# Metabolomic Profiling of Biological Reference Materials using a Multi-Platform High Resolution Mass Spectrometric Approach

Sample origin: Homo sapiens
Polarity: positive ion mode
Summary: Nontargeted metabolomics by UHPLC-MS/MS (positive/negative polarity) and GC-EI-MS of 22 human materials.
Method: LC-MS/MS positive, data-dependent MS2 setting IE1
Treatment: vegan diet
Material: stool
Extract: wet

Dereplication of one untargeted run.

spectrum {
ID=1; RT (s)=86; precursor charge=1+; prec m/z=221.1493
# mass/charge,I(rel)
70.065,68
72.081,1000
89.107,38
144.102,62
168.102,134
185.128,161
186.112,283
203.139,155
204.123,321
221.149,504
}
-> Ion formula C9H21N2O4+; adduct and structure open. Class: Organooxygen compounds.
Peak formulas, by exact mass: 70.065 = C4H8N+ (loss of C5H13NO4); 72.081 = C4H10N+ (loss of C5H11NO4); 144.102 = C7H14NO2+ (loss of C2H7NO2); 168.102 = C9H14NO2+ (loss of 2 H2O + NH3); 185.128 = C9H17N2O2+ (loss of 2 H2O); 186.112 = C9H16NO3+ (loss of H2O + NH3); 203.139 = C9H19N2O3+ (loss of H2O); 204.123 = C9H18NO4+ (loss of NH3); 221.149 = C9H21N2O4+ (precursor)

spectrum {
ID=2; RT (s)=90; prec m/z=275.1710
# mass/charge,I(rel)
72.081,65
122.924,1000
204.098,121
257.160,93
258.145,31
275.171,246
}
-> No annotation.

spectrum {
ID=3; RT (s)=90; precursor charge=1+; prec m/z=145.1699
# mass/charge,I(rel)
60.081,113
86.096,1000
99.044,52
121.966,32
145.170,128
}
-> Ion formula C8H21N2+; adduct and structure open. Class: Organonitrogen compounds.
Ranked candidates for C8H21N2 [M]+: C[N+](C)(C)CCCCCN (0.39); other (0.61)
Peak formulas, by exact mass: 60.081 = C3H10N+ (loss of C5H11N); 86.096 = C5H12N+ (loss of C3H9N); 145.170 = C8H21N2+ (precursor)

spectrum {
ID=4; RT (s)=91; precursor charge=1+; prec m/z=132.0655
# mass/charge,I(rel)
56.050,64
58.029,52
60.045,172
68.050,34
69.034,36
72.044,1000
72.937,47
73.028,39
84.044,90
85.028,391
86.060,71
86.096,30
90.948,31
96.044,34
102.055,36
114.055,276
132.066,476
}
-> Ion formula C5H10NO3+; adduct and structure open.
Peak formulas, by exact mass: 56.050 = C3H6N+ (loss of C2H4O3); 58.029 = C2H4NO+ (loss of C3H6O2); 60.045 = C2H6NO+ (loss of C3H4O2); 72.044 = C3H6NO+ (loss of C2H4O2); 84.044 = C4H6NO+ (loss of CH4O2); 85.028 = C4H5O2+ (loss of CH5NO); 86.060 = C4H8NO+ (loss of CH2O2); 114.055 = C5H8NO2+ (loss of H2O); 132.066 = C5H10NO3+ (precursor)

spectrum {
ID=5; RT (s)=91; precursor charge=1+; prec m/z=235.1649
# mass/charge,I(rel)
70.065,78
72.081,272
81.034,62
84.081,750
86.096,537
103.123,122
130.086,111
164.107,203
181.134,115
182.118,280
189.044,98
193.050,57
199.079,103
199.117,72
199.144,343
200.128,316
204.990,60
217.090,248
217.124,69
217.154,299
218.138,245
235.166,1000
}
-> Ion C10H23N2O4+, likely [M+H]+ of C10H22N2O4; structure open.
Ranked candidates for C10H22N2O4 [M+H]+: 1-(5-aminopentylamino)-3,4,5-trihydroxypentan-2-one, NCCCCCNCC(=O)C(O)C(O)CO (0.39); NCCCCCNCC1OC(O)C(O)C1O (in silico) (0.03); other (0.58)
Peak formulas, by exact mass: 70.065 = C4H8N+ (loss of C6H15NO4); 72.081 = C4H10N+ (loss of C6H13NO4); 81.034 = C5H5O+ (loss of C5H18N2O3); 84.081 = C5H10N+ (loss of C5H13NO4); 86.096 = C5H12N+ (loss of C5H11NO4); 103.123 = C5H15N2+ (loss of C5H8O4); 130.086 = C6H12NO2+ (loss of C4H11NO2); 164.107 = C10H14NO+ (loss of H9NO3); 181.134 = C10H17N2O+ (loss of 3 H2O); 182.118 = C10H16NO2+ (loss of 2 H2O + NH3); 199.144 = C10H19N2O2+ (loss of 2 H2O); 200.128 = C10H18NO3+ (loss of H2O + NH3); 217.154 = C10H21N2O3+ (loss of H2O); 218.138 = C10H20NO4+ (loss of NH3); 235.166 = C10H23N2O4+ (precursor)

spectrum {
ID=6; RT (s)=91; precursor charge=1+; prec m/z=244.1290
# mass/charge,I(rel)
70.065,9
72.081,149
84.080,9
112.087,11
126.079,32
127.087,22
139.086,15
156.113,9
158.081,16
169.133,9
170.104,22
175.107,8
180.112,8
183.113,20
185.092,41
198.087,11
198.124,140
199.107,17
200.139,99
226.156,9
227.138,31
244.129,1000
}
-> Ion formula C10H18N3O4+; adduct and structure open.
Peak formulas, by exact mass: 70.065 = C4H8N+ (loss of C6H10N2O4); 72.081 = C4H10N+ (loss of C6H8N2O4); 84.080 = C5H10N+ (loss of C5H8N2O4); 112.087 = C5H10N3+ (loss of C5H8O4); 127.087 = C6H11N2O+ (loss of C4H7NO3); 139.086 = C7H11N2O+ (loss of C3H7NO3); 156.113 = C7H14N3O+ (loss of C3H4O3); 158.081 = C7H12NO3+ (loss of C3H6N2O); 169.133 = C9H17N2O+ (loss of CHNO3); 175.107 = C7H15N2O3+ (loss of C3H3NO); 183.113 = C9H15N2O2+ (loss of CH3NO2); 185.092 = C8H13N2O3+ (loss of C2H5NO); 198.087 = C8H12N3O3+ (loss of C2H6O); 198.124 = C9H16N3O2+ (loss of CH2O2); 199.107 = C9H15N2O3+ (loss of CH3NO); 200.139 = C9H18N3O2+ (loss of CO2); 244.129 = C10H18N3O4+ (precursor)

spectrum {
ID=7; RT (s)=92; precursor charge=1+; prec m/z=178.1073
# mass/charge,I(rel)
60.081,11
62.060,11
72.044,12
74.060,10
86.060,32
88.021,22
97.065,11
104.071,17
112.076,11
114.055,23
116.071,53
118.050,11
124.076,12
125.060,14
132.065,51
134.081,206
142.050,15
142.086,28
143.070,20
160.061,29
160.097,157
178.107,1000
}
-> Ion formula C7H16NO4+; adduct and structure open.
Peak formulas, by exact mass: 60.081 = C3H10N+ (loss of C4H6O4); 62.060 = C2H8NO+ (loss of C5H8O3); 72.044 = C3H6NO+ (loss of C4H10O3); 74.060 = C3H8NO+ (loss of C4H8O3); 86.060 = C4H8NO+ (loss of C3H8O3); 97.065 = C6H9O+ (loss of CH7NO3); 104.071 = C4H10NO2+ (loss of C3H6O2); 112.076 = C6H10NO+ (loss of CH6O3); 114.055 = C5H8NO2+ (loss of C2H8O2); 116.071 = C5H10NO2+ (loss of C2H6O2); 118.050 = C4H8NO3+ (loss of C3H8O); 124.076 = C7H10NO+ (loss of 3 H2O); 125.060 = C7H9O2+ (loss of 2 H2O + NH3); 132.065 = C5H10NO3+ (loss of C2H6O); 134.081 = C5H12NO3+ (loss of C2H4O); 142.086 = C7H12NO2+ (loss of 2 H2O); 143.070 = C7H11O3+ (loss of H2O + NH3); 160.097 = C7H14NO3+ (loss of H2O); 178.107 = C7H16NO4+ (precursor)

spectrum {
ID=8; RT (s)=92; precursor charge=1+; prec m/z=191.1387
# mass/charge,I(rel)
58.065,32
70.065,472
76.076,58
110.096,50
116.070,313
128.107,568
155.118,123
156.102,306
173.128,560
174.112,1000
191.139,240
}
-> Ion C8H19N2O3+, likely [M+H]+ of C8H18N2O3; structure open. Class: Carboxylic acids and derivatives.
Ranked candidates for C8H18N2O3 [M+H]+: CC(O)CNC(CCCN)C(=O)O (0.42); 2-amino-5-(2-hydroxypropylamino)pentanoic acid, CC(O)CNCCCC(N)C(=O)O (0.33); other (0.25)
Peak formulas, by exact mass: 70.065 = C4H8N+ (loss of C4H11NO3); 76.076 = C3H10NO+ (loss of C5H9NO2); 110.096 = C7H12N+ (loss of CH7NO3); 116.070 = C5H10NO2+ (loss of C3H9NO); 128.107 = C7H14NO+ (loss of CH5NO2); 155.118 = C8H15N2O+ (loss of 2 H2O); 156.102 = C8H14NO2+ (loss of H2O + NH3); 173.128 = C8H17N2O2+ (loss of H2O); 174.112 = C8H16NO3+ (loss of NH3); 191.139 = C8H19N2O3+ (precursor)

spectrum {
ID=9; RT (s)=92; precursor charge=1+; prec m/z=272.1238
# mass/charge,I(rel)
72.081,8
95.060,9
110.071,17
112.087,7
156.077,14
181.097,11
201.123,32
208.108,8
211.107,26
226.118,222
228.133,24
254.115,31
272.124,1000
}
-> Ion formula C11H18N3O5+; adduct and structure open.
Peak formulas, by exact mass: 95.060 = C5H7N2+ (loss of C6H11NO5); 110.071 = C5H8N3+ (loss of C6H10O5); 156.077 = C6H10N3O2+ (loss of C5H8O3); 181.097 = C9H13N2O2+ (loss of C2H5NO3); 201.123 = C9H17N2O3+ (loss of C2HNO2); 211.107 = C10H15N2O3+ (loss of CH3NO2); 226.118 = C10H16N3O3+ (loss of CH2O2); 228.133 = C10H18N3O3+ (loss of CO2); 272.124 = C11H18N3O5+ (precursor)

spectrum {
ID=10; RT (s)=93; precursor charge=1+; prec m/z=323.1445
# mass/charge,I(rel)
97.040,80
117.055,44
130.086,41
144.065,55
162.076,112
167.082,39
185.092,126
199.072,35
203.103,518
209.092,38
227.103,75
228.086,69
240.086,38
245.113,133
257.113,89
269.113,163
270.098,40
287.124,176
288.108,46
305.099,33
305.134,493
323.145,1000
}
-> Ion C12H23N2O8+, likely [M+H]+ of C12H22N2O8; structure open.
Peak formulas, by exact mass: 97.040 = C4H5N2O+; 117.055 = C5H9O3+; 130.086 = C6H12NO2+ (loss of C6H11NO6); 144.065 = C6H10NO3+ (loss of C6H13NO5); 162.076 = C6H12NO4+ (loss of C6H11NO4); 167.082 = C8H11N2O2+ (loss of C4H12O6); 185.092 = C8H13N2O3+ (loss of C4H10O5); 203.103 = C8H15N2O4+ (loss of C4H8O4); 209.092 = C10H13N2O3+ (loss of C2H10O5); 227.103 = C10H15N2O4+ (loss of C2H8O4); 228.086 = C10H14NO5+ (loss of C2H9NO3); 240.086 = C11H14NO5+ (loss of CH9NO3); 245.113 = C10H17N2O5+ (loss of C2H6O3); 257.113 = C11H17N2O5+ (loss of CH6O3); 269.113 = C12H17N2O5+ (loss of 3 H2O); 270.098 = C12H16NO6+ (loss of 2 H2O + NH3); 287.124 = C12H19N2O6+ (loss of 2 H2O); 288.108 = C12H18NO7+ (loss of H2O + NH3); 305.134 = C12H21N2O7+ (loss of H2O); 323.145 = C12H23N2O8+ (precursor)

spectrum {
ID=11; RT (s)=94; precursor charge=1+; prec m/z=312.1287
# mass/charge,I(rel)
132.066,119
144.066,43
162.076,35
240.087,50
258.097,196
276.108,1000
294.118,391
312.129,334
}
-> Ion C11H22NO9+, likely [M+H]+ of C11H21NO9; structure open.
Peak formulas, by exact mass: 132.066 = C5H10NO3+ (loss of C6H12O6); 144.066 = C6H10NO3+ (loss of C5H12O6); 240.087 = C11H14NO5+ (loss of H8O4); 258.097 = C11H16NO6+ (loss of 3 H2O); 276.108 = C11H18NO7+ (loss of 2 H2O); 294.118 = C11H20NO8+ (loss of H2O); 312.129 = C11H22NO9+ (precursor)

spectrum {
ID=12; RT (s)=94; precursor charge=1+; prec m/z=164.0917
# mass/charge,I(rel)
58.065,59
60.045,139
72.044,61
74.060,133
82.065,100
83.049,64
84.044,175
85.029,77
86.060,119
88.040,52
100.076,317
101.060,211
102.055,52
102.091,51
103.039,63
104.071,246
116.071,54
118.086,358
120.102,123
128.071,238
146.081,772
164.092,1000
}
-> Ion C6H14NO4+, likely [M+H]+ of C6H13NO4; structure open.
Peak formulas, by exact mass: 58.065 = C3H8N+ (loss of C3H6O4); 60.045 = C2H6NO+ (loss of C4H8O3); 72.044 = C3H6NO+ (loss of C3H8O3); 74.060 = C3H8NO+ (loss of C3H6O3); 82.065 = C5H8N+ (loss of CH6O4); 83.049 = C5H7O+ (loss of CH7NO3); 84.044 = C4H6NO+ (loss of C2H8O3); 85.029 = C4H5O2+ (loss of C2H9NO2); 86.060 = C4H8NO+ (loss of C2H6O3); 88.040 = C3H6NO2+ (loss of C3H8O2); 100.076 = C5H10NO+ (loss of CH2O2 + H2O); 101.060 = C5H9O2+ (loss of CH5NO2); 102.055 = C4H8NO2+ (loss of C2H6O2); 102.091 = C5H12NO+ (loss of CH2O3); 103.039 = C4H7O3+ (loss of C2H7NO); 104.071 = C4H10NO2+ (loss of C2H4O2); 116.071 = C5H10NO2+ (loss of CH4O2); 118.086 = C5H12NO2+ (loss of CH2O2); 120.102 = C5H14NO2+ (loss of CO2); 128.071 = C6H10NO2+ (loss of 2 H2O); 146.081 = C6H12NO3+ (loss of H2O); 164.092 = C6H14NO4+ (precursor)

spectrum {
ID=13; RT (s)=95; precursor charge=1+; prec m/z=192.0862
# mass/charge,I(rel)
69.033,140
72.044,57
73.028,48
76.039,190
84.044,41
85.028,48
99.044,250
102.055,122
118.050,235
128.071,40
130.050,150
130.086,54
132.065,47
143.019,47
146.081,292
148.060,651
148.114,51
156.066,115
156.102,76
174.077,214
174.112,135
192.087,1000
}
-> Ion formula C7H14NO5+; adduct and structure open.
Peak formulas, by exact mass: 69.033 = C4H5O+ (loss of C3H9NO4); 72.044 = C3H6NO+ (loss of C4H8O4); 73.028 = C3H5O2+ (loss of C4H9NO3); 76.039 = C2H6NO2+ (loss of C5H8O3); 84.044 = C4H6NO+ (loss of C3H8O4); 85.028 = C4H5O2+ (loss of C3H9NO3); 99.044 = C5H7O2+ (loss of C2H7NO3); 102.055 = C4H8NO2+ (loss of C3H6O3); 118.050 = C4H8NO3+ (loss of C3H6O2); 128.071 = C6H10NO2+ (loss of CH2O2 + H2O); 130.050 = C5H8NO3+ (loss of C2H6O2); 130.086 = C6H12NO2+ (loss of CH2O3); 132.065 = C5H10NO3+ (loss of C2H4O2); 146.081 = C6H12NO3+ (loss of CH2O2); 148.060 = C5H10NO4+ (loss of C2H4O); 156.066 = C7H10NO3+ (loss of 2 H2O); 174.077 = C7H12NO4+ (loss of H2O); 192.087 = C7H14NO5+ (precursor)

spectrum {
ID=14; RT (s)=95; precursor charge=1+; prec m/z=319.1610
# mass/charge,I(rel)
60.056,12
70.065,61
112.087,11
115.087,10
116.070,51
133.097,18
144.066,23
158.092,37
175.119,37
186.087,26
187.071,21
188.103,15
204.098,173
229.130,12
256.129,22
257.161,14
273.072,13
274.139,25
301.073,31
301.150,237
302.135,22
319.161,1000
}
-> Ion C12H23N4O6+, likely [M+H]+ of C12H22N4O6; structure open.
Ranked candidates for C12H22N4O6 [M+H]+: Imidazolone A, NC(CCCN=C1NC(=O)C(CC(O)C(O)CO)N1)C(=O)O (0.32); NC1=NC(CC(O)C(O)CO)C(=O)N1CCCC(N)C(=O)O (0.09); N=C1NC(=O)C(CC(O)C(O)CO)N1CCCC(N)C(=O)O (0.07); CC1(O)NC(=NCCCC(N)C(=O)O)NC(C)(C(=O)O)C1O (0.04); other (0.48)
Peak formulas, by exact mass: 70.065 = C4H8N+; 112.087 = C5H10N3+; 115.087 = C5H11N2O+; 116.070 = C5H10NO2+; 133.097 = C5H13N2O2+ (loss of C7H10N2O4); 144.066 = C6H10NO3+ (loss of C6H13N3O3); 158.092 = C6H12N3O2+ (loss of C6H11NO4); 175.119 = C6H15N4O2+ (loss of C6H8O4); 186.087 = C7H12N3O3+ (loss of C5H11NO3); 187.071 = C7H11N2O4+ (loss of C5H12N2O2); 188.103 = C7H14N3O3+ (loss of C5H9NO3); 204.098 = C7H14N3O4+ (loss of C5H9NO2); 229.130 = C9H17N4O3+ (loss of C3H6O3); 256.129 = C11H18N3O4+ (loss of CH5NO2); 257.161 = C11H21N4O3+ (loss of CH2O3); 274.139 = C11H20N3O5+ (loss of CH3NO); 301.150 = C12H21N4O5+ (loss of H2O); 302.135 = C12H20N3O6+ (loss of NH3); 319.161 = C12H23N4O6+ (precursor)

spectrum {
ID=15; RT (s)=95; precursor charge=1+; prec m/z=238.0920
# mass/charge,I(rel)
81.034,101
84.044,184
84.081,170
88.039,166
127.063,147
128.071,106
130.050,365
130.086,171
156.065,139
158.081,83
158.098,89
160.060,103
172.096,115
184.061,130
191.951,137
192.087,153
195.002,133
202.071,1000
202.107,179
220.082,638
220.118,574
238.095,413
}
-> Ion C8H16NO7+, likely [M+H]+ of C8H15NO7; structure open.
Peak formulas, by exact mass: 81.034 = C5H5O+ (loss of C3H11NO6); 84.044 = C4H6NO+ (loss of C4H10O6); 84.081 = C5H10N+ (loss of C3H6O7); 88.039 = C3H6NO2+ (loss of C5H10O5); 128.071 = C6H10NO2+ (loss of C2H6O5); 130.050 = C5H8NO3+ (loss of C3H8O4); 130.086 = C6H12NO2+ (loss of C2H4O5); 156.065 = C7H10NO3+ (loss of CH6O4); 158.081 = C7H12NO3+ (loss of CH4O4); 160.060 = C6H10NO4+ (loss of C2H6O3); 184.061 = C8H10NO4+ (loss of 3 H2O); 192.087 = C7H14NO5+ (loss of CH2O2); 202.071 = C8H12NO5+ (loss of 2 H2O); 220.082 = C8H14NO6+ (loss of H2O); 238.095 = C8H16NO7+ (precursor)

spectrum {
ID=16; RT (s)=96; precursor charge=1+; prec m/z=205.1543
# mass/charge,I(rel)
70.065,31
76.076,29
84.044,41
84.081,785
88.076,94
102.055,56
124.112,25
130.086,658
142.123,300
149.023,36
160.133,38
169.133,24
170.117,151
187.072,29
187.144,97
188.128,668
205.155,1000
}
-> Ion C9H21N2O3+, likely [M+H]+ of C9H20N2O3; structure open. Class: Carboxylic acids and derivatives.
Ranked candidates for C9H20N2O3 [M+H]+: 2-amino-6-(1-hydroxypropan-2-ylamino)hexanoic acid, CC(CO)NCCCCC(N)C(=O)O (0.30); CC(O)CNCCCCC(N)C(=O)O (in silico) (0.09); 2-amino-6-(3-hydroxypropylamino)hexanoic acid, NC(CCCCNCCCO)C(=O)O (0.05); other (0.56)
Peak formulas, by exact mass: 84.044 = C4H6NO+ (loss of C5H15NO2); 84.081 = C5H10N+ (loss of C4H11NO3); 88.076 = C4H10NO+ (loss of C5H11NO2); 102.055 = C4H8NO2+ (loss of C5H13NO); 130.086 = C6H12NO2+ (loss of C3H9NO); 142.123 = C8H16NO+ (loss of CH5NO2); 160.133 = C8H18NO2+ (loss of CH3NO); 170.117 = C9H16NO2+ (loss of H2O + NH3); 187.144 = C9H19N2O2+ (loss of H2O); 188.128 = C9H18NO3+ (loss of NH3); 205.155 = C9H21N2O3+ (precursor)

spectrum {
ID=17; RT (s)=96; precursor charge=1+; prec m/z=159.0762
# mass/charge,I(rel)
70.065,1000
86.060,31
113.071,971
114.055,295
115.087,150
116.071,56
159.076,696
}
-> Ion formula C6H11N2O3+; adduct and structure open.
Peak formulas, by exact mass: 70.065 = C4H8N+ (loss of C2H3NO3); 113.071 = C5H9N2O+ (loss of CH2O2); 114.055 = C5H8NO2+ (loss of CH3NO); 115.087 = C5H11N2O+ (loss of CO2); 116.071 = C5H10NO2+ (loss of HNCO); 159.076 = C6H11N2O3+ (precursor)

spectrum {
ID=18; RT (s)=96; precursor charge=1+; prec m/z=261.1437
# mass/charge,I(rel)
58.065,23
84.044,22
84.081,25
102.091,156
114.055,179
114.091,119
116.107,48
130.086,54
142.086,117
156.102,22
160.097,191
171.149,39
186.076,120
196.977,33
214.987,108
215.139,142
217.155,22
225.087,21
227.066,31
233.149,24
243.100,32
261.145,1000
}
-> Ion C11H21N2O5+, likely [M+H]+ of C11H20N2O5; structure open. Class: Carboxylic acids and derivatives.
Ranked candidates for C11H20N2O5 [M+H]+: O=C(O)C(CCN1CCC1C(=O)O)NCCCO (in silico) (0.16); other (0.84)
Peak formulas, by exact mass: 58.065 = C3H8N+; 84.044 = C4H6NO+ (loss of C7H15NO4); 84.081 = C5H10N+ (loss of C6H11NO5); 102.091 = C5H12NO+ (loss of C6H9NO4); 114.055 = C5H8NO2+ (loss of C6H13NO3); 114.091 = C6H12NO+ (loss of C5H9NO4); 116.107 = C6H14NO+ (loss of C5H7NO4); 130.086 = C6H12NO2+ (loss of C5H9NO3); 142.086 = C7H12NO2+ (loss of C4H9NO3); 156.102 = C8H14NO2+ (loss of C3H7NO3); 160.097 = C7H14NO3+ (loss of C4H7NO2); 171.149 = C9H19N2O+ (loss of C2H2O4); 186.076 = C8H12NO4+ (loss of C3H9NO); 215.139 = C10H19N2O3+ (loss of CH2O2); 217.155 = C10H21N2O3+ (loss of CO2); 233.149 = C10H21N2O4+ (loss of CO); 261.145 = C11H21N2O5+ (precursor)

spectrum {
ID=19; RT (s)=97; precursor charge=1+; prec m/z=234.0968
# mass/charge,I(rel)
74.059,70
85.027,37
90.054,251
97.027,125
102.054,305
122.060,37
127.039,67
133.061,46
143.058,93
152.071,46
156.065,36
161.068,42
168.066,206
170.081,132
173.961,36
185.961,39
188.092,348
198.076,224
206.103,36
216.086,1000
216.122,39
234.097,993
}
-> Ion formula C9H16NO6+; adduct and structure open.
Peak formulas, by exact mass: 127.039 = C6H7O3+ (loss of C3H9NO3); 152.071 = C8H10NO2+ (loss of CH6O4); 168.066 = C8H10NO3+ (loss of CH6O3); 170.081 = C8H12NO3+ (loss of CH2O2 + H2O); 188.092 = C8H14NO4+ (loss of CH2O2); 198.076 = C9H12NO4+ (loss of 2 H2O); 216.086 = C9H14NO5+ (loss of H2O); 234.097 = C9H16NO6+ (precursor)

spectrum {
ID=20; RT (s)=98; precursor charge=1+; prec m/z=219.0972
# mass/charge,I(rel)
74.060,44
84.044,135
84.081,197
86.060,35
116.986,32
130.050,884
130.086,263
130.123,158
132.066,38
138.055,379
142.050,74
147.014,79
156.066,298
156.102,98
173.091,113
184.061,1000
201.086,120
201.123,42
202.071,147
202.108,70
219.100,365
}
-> Ion C8H15N2O5+, likely [M+H]+ of C8H14N2O5; structure open.
Peak formulas, by exact mass: 74.060 = C3H8NO+ (loss of C5H7NO4); 84.044 = C4H6NO+ (loss of C4H9NO4); 84.081 = C5H10N+ (loss of C3H5NO5); 130.050 = C5H8NO3+ (loss of C3H7NO2); 130.086 = C6H12NO2+ (loss of C2H3NO3); 138.055 = C7H8NO2+ (loss of CH7NO3); 142.050 = C6H8NO3+ (loss of C2H7NO2); 156.066 = C7H10NO3+ (loss of CH5NO2); 173.091 = C7H13N2O3+ (loss of CH2O2); 184.061 = C8H10NO4+ (loss of H2O + NH3); 201.086 = C8H13N2O4+ (loss of H2O); 202.071 = C8H12NO5+ (loss of NH3)

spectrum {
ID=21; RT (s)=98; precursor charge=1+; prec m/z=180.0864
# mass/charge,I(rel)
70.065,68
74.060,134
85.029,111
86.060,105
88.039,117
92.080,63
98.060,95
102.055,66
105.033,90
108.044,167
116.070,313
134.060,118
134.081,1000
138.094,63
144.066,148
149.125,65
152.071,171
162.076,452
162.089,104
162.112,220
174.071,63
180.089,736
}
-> No confident match or formula.

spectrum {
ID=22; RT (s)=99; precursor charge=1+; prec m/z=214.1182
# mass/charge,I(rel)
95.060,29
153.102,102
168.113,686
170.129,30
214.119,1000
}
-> Ion C9H16N3O3+, likely [M+H]+ of C9H15N3O3; structure open.
Ranked candidates for C9H15N3O3 [M+H]+: 2-amino-3-[1-(2-hydroxypropyl)imidazol-4-yl]propanoic acid, CC(O)Cn1cnc(CC(N)C(=O)O)c1 (0.14); 2-amino-3-[3-(2-hydroxypropyl)imidazol-4-yl]propanoic acid, CC(O)Cn1cncc1CC(N)C(=O)O (0.04); other (0.82)
Peak formulas, by exact mass: 95.060 = C5H7N2+ (loss of C4H9NO3); 153.102 = C8H13N2O+ (loss of CH3NO2); 168.113 = C8H14N3O+ (loss of CH2O2); 170.129 = C8H16N3O+ (loss of CO2); 214.119 = C9H16N3O3+ (precursor)

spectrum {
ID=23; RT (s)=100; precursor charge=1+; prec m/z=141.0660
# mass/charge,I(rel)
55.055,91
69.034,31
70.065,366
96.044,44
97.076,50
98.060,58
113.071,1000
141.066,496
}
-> Ion formula C6H9N2O2+; adduct and structure open.
Peak formulas, by exact mass: 55.055 = C4H7+ (loss of C2H2N2O2); 70.065 = C4H8N+ (loss of C2HNO2); 96.044 = C5H6NO+ (loss of CH3NO); 97.076 = C5H9N2+ (loss of CO2); 98.060 = C5H8NO+ (loss of HNCO); 113.071 = C5H9N2O+ (loss of CO); 141.066 = C6H9N2O2+ (precursor)

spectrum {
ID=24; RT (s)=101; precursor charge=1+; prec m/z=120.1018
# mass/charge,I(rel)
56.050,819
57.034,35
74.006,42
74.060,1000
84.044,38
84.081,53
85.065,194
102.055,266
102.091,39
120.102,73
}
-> Ion C5H14NO2+, likely [M+H]+ of C5H13NO2; structure open.
Ranked candidates for C5H13NO2 [M+H]+: 2-(ethylamino)propane-1,1-diol, CCNC(C)C(O)O (0.35); other (0.65)
Peak formulas, by exact mass: 56.050 = C3H6N+ (loss of C2H8O2); 74.060 = C3H8NO+ (loss of C2H6O); 84.081 = C5H10N+ (loss of 2 H2O); 85.065 = C5H9O+ (loss of H2O + NH3); 120.102 = C5H14NO2+ (precursor)

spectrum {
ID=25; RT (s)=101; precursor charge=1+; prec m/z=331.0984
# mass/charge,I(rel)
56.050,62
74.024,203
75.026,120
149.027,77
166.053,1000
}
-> Ion formula C10H23N2O6S2+; adduct and structure open.
Peak formulas, by exact mass: 56.050 = C3H6N+; 74.024 = C2H4NO2+; 75.026 = C3H7S+; 149.027 = C5H9O3S+ (loss of C5H14N2O3S); 166.053 = C5H12NO3S+ (loss of C5H11NO3S)
